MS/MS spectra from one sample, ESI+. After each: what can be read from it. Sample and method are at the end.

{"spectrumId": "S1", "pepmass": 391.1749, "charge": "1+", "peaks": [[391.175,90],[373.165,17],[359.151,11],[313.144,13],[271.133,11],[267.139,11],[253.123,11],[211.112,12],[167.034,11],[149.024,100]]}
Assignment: Composition C21H27O7+; not identified further. It comes off at 434 s.
Annotated peaks: 391.175 precursor | 373.165 C21H25O6+ (H2O lost) | 313.144 C19H21O4+ (C2H6O3 lost) | 271.133 C17H19O3+ | 267.139 C18H19O2+ | 253.123 C17H17O2+ | 211.112 C15H15O+ | 167.034 C8H7O4+ | 149.024 C8H5O3+

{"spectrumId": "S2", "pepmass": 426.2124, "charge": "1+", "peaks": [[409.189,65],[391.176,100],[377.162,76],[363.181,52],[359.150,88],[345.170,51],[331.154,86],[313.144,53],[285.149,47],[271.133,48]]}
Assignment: C21H32NO8+; most likely C21H28O8 as [M+NH4]+. No structure assigned. It comes off at 434 s.
Annotated peaks: 391.176 C21H27O7+ (H2O + NH3 lost) | 363.181 C20H27O6+ (CH5NO2 lost) | 359.150 C20H23O6+ (CH9NO2 lost) | 345.170 C20H25O5+ (CH7NO3 lost) | 331.154 C19H23O5+ (C2H9NO3 lost) | 313.144 C19H21O4+ | 285.149 C18H21O3+

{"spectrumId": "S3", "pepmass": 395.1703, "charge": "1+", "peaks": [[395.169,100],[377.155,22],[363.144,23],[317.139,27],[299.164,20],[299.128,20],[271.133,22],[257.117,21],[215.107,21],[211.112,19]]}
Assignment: C20H27O8+; most likely C20H26O8 as [M+H]+. No structure assigned. It comes off at 434 s.
Annotated peaks: 395.169 precursor | 363.144 C19H23O7+ (CH4O lost) | 317.139 C18H21O5+ (C2H6O3 lost) | 299.164 C19H23O3+ (CH4O5 lost) | 299.128 C18H19O4+ (C2H8O4 lost) | 271.133 C17H19O3+ | 257.117 C16H17O3+ | 215.107 C14H15O2+ | 211.112 C15H15O+

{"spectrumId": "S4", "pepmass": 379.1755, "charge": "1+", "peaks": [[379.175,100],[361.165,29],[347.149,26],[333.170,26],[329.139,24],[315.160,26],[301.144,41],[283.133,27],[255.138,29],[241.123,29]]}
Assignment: C20H27O7+; most likely C20H26O7 as [M+H]+. No structure assigned. It comes off at 435 s.
Annotated peaks: 379.175 precursor | 361.165 C20H25O6+ (H2O lost) | 347.149 C19H23O6+ (CH4O lost) | 333.170 C19H25O5+ (CH2O2 lost) | 329.139 C19H21O5+ (CH6O2 lost) | 315.160 C19H23O4+ (CH2O2 + H2O lost) | 301.144 C18H21O4+ (C2H6O3 lost) | 283.133 C18H19O3+ (C2H8O4 lost) | 255.138 C17H19O2+ | 241.123 C16H17O2+

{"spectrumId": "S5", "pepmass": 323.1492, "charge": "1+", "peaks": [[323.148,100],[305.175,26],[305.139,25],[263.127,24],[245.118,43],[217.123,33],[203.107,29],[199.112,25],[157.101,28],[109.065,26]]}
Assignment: C17H23O6+; most likely C17H22O6 as [M+H]+. No structure assigned. It comes off at 435 s.
Annotated peaks: 323.148 precursor | 305.139 C17H21O5+ (H2O lost) | 245.118 C15H17O3+ (C2H6O3 lost) | 217.123 C14H17O2+ | 203.107 C13H15O2+ | 199.112 C14H15O+ | 157.101 C12H13+ | 109.065 C7H9O+

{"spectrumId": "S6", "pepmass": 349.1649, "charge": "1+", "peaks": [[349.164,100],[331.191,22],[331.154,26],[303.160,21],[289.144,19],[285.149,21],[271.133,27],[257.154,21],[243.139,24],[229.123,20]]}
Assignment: Composition C19H25O6+; not identified further. It comes off at 437 s.
Annotated peaks: 349.164 precursor | 331.154 C19H23O5+ (H2O lost) | 303.160 C18H23O4+ (CH2O2 lost) | 289.144 C17H21O4+ (C2H4O2 lost) | 285.149 C18H21O3+ (CH2O2 + H2O lost) | 271.133 C17H19O3+ (C2H6O3 lost) | 257.154 C17H21O2+ (C2H4O4 lost) | 243.139 C16H19O2+ | 229.123 C15H17O2+

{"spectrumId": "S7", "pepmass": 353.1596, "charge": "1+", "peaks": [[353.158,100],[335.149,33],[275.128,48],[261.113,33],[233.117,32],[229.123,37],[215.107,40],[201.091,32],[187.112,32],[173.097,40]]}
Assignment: C18H25O7+; most likely C18H24O7 as [M+H]+. No structure assigned. It comes off at 437 s.
Annotated peaks: 353.158 precursor | 335.149 C18H23O6+ (H2O lost) | 275.128 C16H19O4+ (C2H6O3 lost) | 261.113 C15H17O4+ (C3H8O3 lost) | 233.117 C14H17O3+ | 229.123 C15H17O2+ | 215.107 C14H15O2+ | 201.091 C13H13O2+ | 187.112 C13H15O+ | 173.097 C12H13O+

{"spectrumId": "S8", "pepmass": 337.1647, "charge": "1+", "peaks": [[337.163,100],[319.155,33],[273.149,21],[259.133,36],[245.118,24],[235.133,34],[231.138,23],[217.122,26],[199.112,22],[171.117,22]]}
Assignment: Composition C18H25O6+; not identified further. It comes off at 438 s.
Annotated peaks: 337.163 precursor | 319.155 C18H23O5+ (H2O lost) | 273.149 C17H21O3+ (CH2O2 + H2O lost) | 259.133 C16H19O3+ (C2H6O3 lost) | 245.118 C15H17O3+ (C3H8O3 lost) | 235.133 C14H19O3+ | 231.138 C15H19O2+ | 217.122 C14H17O2+ | 199.112 C14H15O+ | 171.117 C13H15+

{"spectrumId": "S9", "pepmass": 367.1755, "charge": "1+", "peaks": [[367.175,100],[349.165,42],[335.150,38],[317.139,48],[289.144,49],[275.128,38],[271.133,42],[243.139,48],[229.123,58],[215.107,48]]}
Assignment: C19H27O7+; most likely C19H26O7 as [M+H]+. No structure assigned. It comes off at 438 s.
Annotated peaks: 367.175 precursor | 349.165 C19H25O6+ (H2O lost) | 335.150 C18H23O6+ (CH4O lost) | 317.139 C18H21O5+ (CH6O2 lost) | 289.144 C17H21O4+ (C2H6O3 lost) | 275.128 C16H19O4+ (C3H8O3 lost) | 271.133 C17H19O3+ (C2H8O4 lost) | 243.139 C16H19O2+ | 229.123 C15H17O2+ | 215.107 C14H15O2+

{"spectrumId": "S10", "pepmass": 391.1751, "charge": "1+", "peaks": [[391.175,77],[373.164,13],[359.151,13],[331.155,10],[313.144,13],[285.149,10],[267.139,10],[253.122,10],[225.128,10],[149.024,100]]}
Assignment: Composition C21H27O7+; not identified further. It comes off at 439 s.
Annotated peaks: 391.175 precursor | 373.164 C21H25O6+ (H2O lost) | 359.151 C20H23O6+ (CH4O lost) | 331.155 C19H23O5+ (C2H4O2 lost) | 313.144 C19H21O4+ (C2H6O3 lost) | 285.149 C18H21O3+ | 267.139 C18H19O2+ | 253.122 C17H17O2+ | 225.128 C16H17O+ | 149.024 C8H5O3+

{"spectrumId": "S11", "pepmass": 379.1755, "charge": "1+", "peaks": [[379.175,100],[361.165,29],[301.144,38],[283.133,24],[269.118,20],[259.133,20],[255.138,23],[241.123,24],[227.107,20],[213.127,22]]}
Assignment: Composition C20H27O7+; not identified further. It comes off at 441 s.
Annotated peaks: 379.175 precursor | 361.165 C20H25O6+ (H2O lost) | 301.144 C18H21O4+ (C2H6O3 lost) | 283.133 C18H19O3+ (C2H8O4 lost) | 269.118 C17H17O3+ | 259.133 C16H19O3+ | 255.138 C17H19O2+ | 241.123 C16H17O2+ | 227.107 C15H15O2+ | 213.127 C15H17O+

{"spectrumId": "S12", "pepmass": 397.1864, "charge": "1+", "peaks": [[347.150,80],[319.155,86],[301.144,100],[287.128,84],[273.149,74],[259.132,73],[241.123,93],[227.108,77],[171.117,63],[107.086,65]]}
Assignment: C20H29O8+; most likely C20H28O8 as [M+H]+. No structure assigned. It comes off at 441 s.
Annotated peaks: 347.150 C19H23O6+ (CH6O2 lost) | 319.155 C18H23O5+ (C2H6O3 lost) | 301.144 C18H21O4+ (C2H8O4 lost) | 287.128 C17H19O4+ | 273.149 C17H21O3+ | 171.117 C13H15+ | 107.086 C8H11+

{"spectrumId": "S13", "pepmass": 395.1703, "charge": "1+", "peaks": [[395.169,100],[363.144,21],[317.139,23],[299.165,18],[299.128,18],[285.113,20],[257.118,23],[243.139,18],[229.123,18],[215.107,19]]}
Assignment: Composition C20H27O8+; not identified further. It comes off at 441 s.
Annotated peaks: 395.169 precursor | 363.144 C19H23O7+ (CH4O lost) | 317.139 C18H21O5+ (C2H6O3 lost) | 299.165 C19H23O3+ (CH4O5 lost) | 299.128 C18H19O4+ (C2H8O4 lost) | 285.113 C17H17O4+ | 257.118 C16H17O3+ | 243.139 C16H19O2+ | 229.123 C15H17O2+ | 215.107 C14H15O2+

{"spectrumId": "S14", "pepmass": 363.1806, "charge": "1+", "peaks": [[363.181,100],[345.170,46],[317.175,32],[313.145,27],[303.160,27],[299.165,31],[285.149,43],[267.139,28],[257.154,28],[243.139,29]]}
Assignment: C20H27O6+; most likely C20H26O6 as [M+H]+. No structure assigned. It comes off at 442 s.
Annotated peaks: 363.181 precursor | 345.170 C20H25O5+ (H2O lost) | 317.175 C19H25O4+ (CH2O2 lost) | 313.145 C19H21O4+ (CH6O2 lost) | 303.160 C18H23O4+ (C2H4O2 lost) | 299.165 C19H23O3+ (CH2O2 + H2O lost) | 285.149 C18H21O3+ (C2H6O3 lost) | 267.139 C18H19O2+ (C2H8O4 lost) | 257.154 C17H21O2+ | 243.139 C16H19O2+

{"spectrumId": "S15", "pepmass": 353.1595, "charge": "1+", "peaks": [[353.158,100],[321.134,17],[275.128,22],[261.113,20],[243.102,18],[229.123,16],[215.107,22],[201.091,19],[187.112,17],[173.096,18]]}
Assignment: C18H25O7+; most likely C18H24O7 as [M+H]+. No structure assigned. It comes off at 443 s.
Annotated peaks: 353.158 precursor | 321.134 C17H21O6+ (CH4O lost) | 275.128 C16H19O4+ (C2H6O3 lost) | 261.113 C15H17O4+ (C3H8O3 lost) | 243.102 C15H15O3+ | 229.123 C15H17O2+ | 215.107 C14H15O2+ | 201.091 C13H13O2+ | 187.112 C13H15O+ | 173.096 C12H13O+

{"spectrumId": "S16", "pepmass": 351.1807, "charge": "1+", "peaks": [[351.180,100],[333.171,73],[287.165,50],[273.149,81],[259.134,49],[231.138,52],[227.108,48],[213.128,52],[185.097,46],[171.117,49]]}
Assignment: C19H27O6+; most likely C19H26O6 as [M+H]+. No structure assigned. It comes off at 444 s.
Annotated peaks: 351.180 precursor | 333.171 C19H25O5+ (H2O lost) | 287.165 C18H23O3+ (CH2O2 + H2O lost) | 273.149 C17H21O3+ (C2H6O3 lost) | 259.134 C16H19O3+ (C3H8O3 lost) | 231.138 C15H19O2+ | 213.128 C15H17O+ | 185.097 C13H13O+ | 171.117 C13H15+

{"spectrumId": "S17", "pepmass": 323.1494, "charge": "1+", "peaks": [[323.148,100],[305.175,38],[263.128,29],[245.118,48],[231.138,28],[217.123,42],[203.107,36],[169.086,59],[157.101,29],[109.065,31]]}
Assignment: C17H23O6+; most likely C17H22O6 as [M+H]+. No structure assigned. It comes off at 444 s.
Annotated peaks: 323.148 precursor | 263.128 C15H19O4+ (C2H4O2 lost) | 245.118 C15H17O3+ (C2H6O3 lost) | 231.138 C15H19O2+ (C2H4O4 lost) | 217.123 C14H17O2+ | 203.107 C13H15O2+ | 169.086 C9H13O3+ | 157.101 C12H13+ | 109.065 C7H9O+

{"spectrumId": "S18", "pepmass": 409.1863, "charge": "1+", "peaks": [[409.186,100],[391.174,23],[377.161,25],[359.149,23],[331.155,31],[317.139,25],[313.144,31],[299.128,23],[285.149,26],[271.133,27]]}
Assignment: C21H29O8+; most likely C21H28O8 as [M+H]+. No structure assigned. It comes off at 444 s.
Annotated peaks: 409.186 precursor | 377.161 C20H25O7+ (CH4O lost) | 359.149 C20H23O6+ (CH6O2 lost) | 331.155 C19H23O5+ (C2H6O3 lost) | 317.139 C18H21O5+ (C3H8O3 lost) | 313.144 C19H21O4+ (C2H8O4 lost) | 299.128 C18H19O4+ | 285.149 C18H21O3+ | 271.133 C17H19O3+

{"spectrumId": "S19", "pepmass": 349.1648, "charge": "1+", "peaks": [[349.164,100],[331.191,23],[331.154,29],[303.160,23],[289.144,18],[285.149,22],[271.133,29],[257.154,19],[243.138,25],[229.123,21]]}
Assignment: Composition C19H25O6+; not identified further. It comes off at 444 s.
Annotated peaks: 349.164 precursor | 331.154 C19H23O5+ (H2O lost) | 303.160 C18H23O4+ (CH2O2 lost) | 289.144 C17H21O4+ (C2H4O2 lost) | 285.149 C18H21O3+ (CH2O2 + H2O lost) | 271.133 C17H19O3+ (C2H6O3 lost) | 257.154 C17H21O2+ (C2H4O4 lost) | 243.138 C16H19O2+ | 229.123 C15H17O2+

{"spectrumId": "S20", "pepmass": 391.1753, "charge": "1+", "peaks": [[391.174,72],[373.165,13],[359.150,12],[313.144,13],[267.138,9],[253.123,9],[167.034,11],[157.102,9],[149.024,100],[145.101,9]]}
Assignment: Composition C21H27O7+; not identified further. It comes off at 445 s.
Annotated peaks: 391.174 precursor | 373.165 C21H25O6+ (H2O lost) | 359.150 C20H23O6+ (CH4O lost) | 313.144 C19H21O4+ (C2H6O3 lost) | 267.138 C18H19O2+ | 253.123 C17H17O2+ | 167.034 C8H7O4+ | 157.102 C12H13+ | 149.024 C8H5O3+ | 145.101 C11H13+

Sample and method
Source given for the study: environmental samples
Mass spectrometer: Q Exactive
Study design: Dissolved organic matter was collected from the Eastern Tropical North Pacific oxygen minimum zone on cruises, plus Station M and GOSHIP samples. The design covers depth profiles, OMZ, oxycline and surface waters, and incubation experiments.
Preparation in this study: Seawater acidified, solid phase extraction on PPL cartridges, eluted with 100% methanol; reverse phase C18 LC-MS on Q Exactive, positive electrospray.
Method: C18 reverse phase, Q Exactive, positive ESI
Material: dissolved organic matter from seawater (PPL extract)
Extract: solid phase extraction (PPL), methanol
Dataset: Lab ETNP 2017 and 2018
Keywords: DOM, marine metabolomes
